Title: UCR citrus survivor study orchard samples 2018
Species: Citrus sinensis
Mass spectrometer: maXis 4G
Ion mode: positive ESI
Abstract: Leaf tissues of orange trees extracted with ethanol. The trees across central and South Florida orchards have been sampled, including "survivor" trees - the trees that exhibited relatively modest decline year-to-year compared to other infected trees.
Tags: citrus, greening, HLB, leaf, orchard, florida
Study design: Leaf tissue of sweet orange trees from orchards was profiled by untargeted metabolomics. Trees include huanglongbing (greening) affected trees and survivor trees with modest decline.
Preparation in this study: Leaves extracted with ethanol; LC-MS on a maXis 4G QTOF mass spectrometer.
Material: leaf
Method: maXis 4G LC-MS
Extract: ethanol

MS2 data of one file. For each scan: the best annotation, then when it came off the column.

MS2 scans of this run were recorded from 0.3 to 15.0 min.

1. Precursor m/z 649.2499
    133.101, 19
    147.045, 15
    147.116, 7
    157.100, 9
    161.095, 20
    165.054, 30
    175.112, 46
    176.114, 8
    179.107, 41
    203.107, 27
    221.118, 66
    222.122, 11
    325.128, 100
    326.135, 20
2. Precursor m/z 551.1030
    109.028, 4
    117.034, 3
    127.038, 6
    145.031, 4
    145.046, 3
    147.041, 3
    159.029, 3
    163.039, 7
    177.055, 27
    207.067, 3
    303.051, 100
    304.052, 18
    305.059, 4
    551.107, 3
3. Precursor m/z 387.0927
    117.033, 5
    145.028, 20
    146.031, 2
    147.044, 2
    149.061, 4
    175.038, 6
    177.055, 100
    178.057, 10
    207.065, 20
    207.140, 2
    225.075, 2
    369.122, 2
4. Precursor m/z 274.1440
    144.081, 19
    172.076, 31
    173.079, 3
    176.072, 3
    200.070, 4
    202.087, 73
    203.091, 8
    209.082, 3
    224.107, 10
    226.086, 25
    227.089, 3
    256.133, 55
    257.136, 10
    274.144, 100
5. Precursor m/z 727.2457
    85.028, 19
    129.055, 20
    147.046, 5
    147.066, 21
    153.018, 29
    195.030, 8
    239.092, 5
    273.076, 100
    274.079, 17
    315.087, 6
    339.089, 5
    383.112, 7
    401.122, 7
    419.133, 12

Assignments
1 (649.2499): The ion is C32H41O14+. Retention time: 2.8 min.
Annotated peaks: 133.101 = C10H13+; 147.045 = C9H7O2+; 147.116 = C11H15+; 157.100 = C12H13+; 165.054 = C9H9O3+; 175.112 = C12H15O+; 179.107 = C11H15O2+; 203.107 = C13H15O2+; 325.128 = C16H21O7+; 326.135 = C16H22O7+•
2 (551.1030): Formula C24H22O15, ion [M+H]+. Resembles Quercetin 3-O-malonylglucoside (O=C(O)CC(=O)OCC1OC(Oc2c(-c3ccc(O)c(O)c3)oc3cc(O)cc(O)c3c2=O)C(O)C(O)C1O) but not peak for peak; possibly an isomer. Compound class: Phenylpropanoids and polyketides / Flavonoids. Retention time: 2.6 min.
Annotated peaks: 109.028 = C6H5O2+; 127.038 = C6H7O3+; 159.029 = C6H7O5+; 303.051 = C15H11O7+; 551.107 = precursor
3 (387.0927): Likely formula C16H18O11 ([M+H]+, ion C16H19O11+). Retention time: 1.6 min.
Annotated peaks: 117.033 = C8H5O+; 145.028 = C9H5O2+; 175.038 = C10H7O3+; 177.055 = C10H9O3+; 207.065 = C11H11O4+
Possible structures for C16H18O11 [M+H]+ (probability): O-Feruloylgalactaric acid, COc1cc(C=CC(=O)OC(C(=O)O)C(O)C(O)C(O)C(=O)O)ccc1O (0.30); other (0.70)
4 (274.1440): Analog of Ribalinine (Cn1c2c(c(=O)c3ccccc31)CC(O)C(C)(C)O2); mass difference +14.0157, +CH2. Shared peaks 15, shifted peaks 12. That gives C16H19NO3 ([M+H]+). The link is tentative. Retention time: 1.9 min.
Annotated peaks: 144.081 = C10H10N+; 172.076 = C11H10NO+; 200.070 = C12H10NO2+; 202.087 = C12H12NO2+; 224.107 = C15H14NO+; 226.086 = C14H12NO2+; 256.133 = C16H18NO2+; 274.144 = precursor
5 (727.2457): Level 3: related to the [M+H]+ ion of Theaflavanoside II, CC1OC(OC2C(Oc3cc(O)c4c(c3)OC(c3ccc(O)cc3)CC4=O)OC(COC3OCC(O)C(O)C3O)C(O)C2O)C(O)C(O)C1O, with +CH2 (+14.0157 Da). (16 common, 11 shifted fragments) Ion C33H43O18+, neutral C33H42O18. Reads as one more CH2 (methylated form or homolog). The formula is firmer than the structure. Retention time: 2.5 min.
Annotated peaks: 85.028 = C4H5O2+; 129.055 = C6H9O3+; 147.066 = C6H11O4+; 153.018 = C7H5O4+; 273.076 = C15H13O5+; 315.087 = C17H15O6+; 383.112 = C21H19O7+; 401.122 = C21H21O8+; 419.133 = C21H23O9+
